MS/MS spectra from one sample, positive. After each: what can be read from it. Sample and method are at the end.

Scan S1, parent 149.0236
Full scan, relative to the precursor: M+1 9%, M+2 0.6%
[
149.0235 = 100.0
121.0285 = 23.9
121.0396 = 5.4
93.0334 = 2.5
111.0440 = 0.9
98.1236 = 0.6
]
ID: The ion is C8H5O3+. (p = 1.00). Retention time: 645 s. Collision energy 30.
Assigned peaks: 93.0334 C6H5O+ (C2O2 lost); 121.0285 C7H5O2+ (CO lost); 149.0235 C8H5O3+ (precursor)

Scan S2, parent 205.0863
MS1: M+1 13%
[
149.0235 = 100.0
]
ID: The ion is C12H13O3+. (p = 0.96). Retention time: 645 s. Collision energy 30.
Assigned peaks: 149.0235 C8H5O3+ (C4H8 lost)
Candidates, with the chance of each: 0.07 4-acetyl-2-prop-2-enoxybenzaldehyde, C=CCOc1cc(C(C)=O)ccc1C=O as [M+H]+; 0.04 Monobutyl phthalate, CCCCOC(=O)c1ccccc1C(=O)O as [M+H-H2O]+; 0.89 something else

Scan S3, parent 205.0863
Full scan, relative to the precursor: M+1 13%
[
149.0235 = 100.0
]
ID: The ion is C12H13O3+. (p = 0.97). Retention time: 643 s. Collision energy 30.
Assigned peaks: 149.0235 C8H5O3+ (C4H8 lost)

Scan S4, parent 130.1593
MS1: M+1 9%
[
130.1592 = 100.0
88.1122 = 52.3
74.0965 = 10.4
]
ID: The ion is C8H20N+. Class: Organonitrogen compounds. (p = 1.00). Retention time: 645 s. Collision energy 30.
Assigned peaks: 74.0965 C4H12N+ (C4H8 lost); 88.1122 C5H14N+ (C3H6 lost); 130.1592 C8H20N+ (precursor)

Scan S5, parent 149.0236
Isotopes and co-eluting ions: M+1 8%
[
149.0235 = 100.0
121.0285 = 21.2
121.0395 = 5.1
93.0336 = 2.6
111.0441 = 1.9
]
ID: The ion is C8H5O3+. (p = 1.00). Retention time: 647 s. Collision energy 30.
Assigned peaks: 93.0336 C6H5O+ (C2O2 lost); 121.0285 C7H5O2+ (CO lost); 149.0235 C8H5O3+ (precursor)

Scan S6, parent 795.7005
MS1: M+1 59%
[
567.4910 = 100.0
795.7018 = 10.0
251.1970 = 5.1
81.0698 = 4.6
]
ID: No annotation. Retention time: 643 s. Collision energy 30.

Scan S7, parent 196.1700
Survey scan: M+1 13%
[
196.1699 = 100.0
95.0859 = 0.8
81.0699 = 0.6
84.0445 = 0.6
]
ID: The ion is C12H22NO+. (p = 1.00). Retention time: 645 s. Collision energy 30.
Assigned peaks: 81.0699 C6H9+; 84.0445 C4H6NO+; 95.0859 C7H11+; 196.1699 C12H22NO+ (precursor)

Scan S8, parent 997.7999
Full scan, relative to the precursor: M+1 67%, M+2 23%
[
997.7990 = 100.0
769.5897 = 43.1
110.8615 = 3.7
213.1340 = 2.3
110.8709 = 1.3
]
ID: Unknown. Retention time: 646 s. Collision energy 30.

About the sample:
Sample origin: Arabidopsis thaliana
Instrument: Thermo Q Exactive HF hybrid Orbitrap
Method: lipidomics, CSH C18, positive mode
Material: plant tissue
Dataset: Arabidopsis Nit1 knockout metabolomics
Accession: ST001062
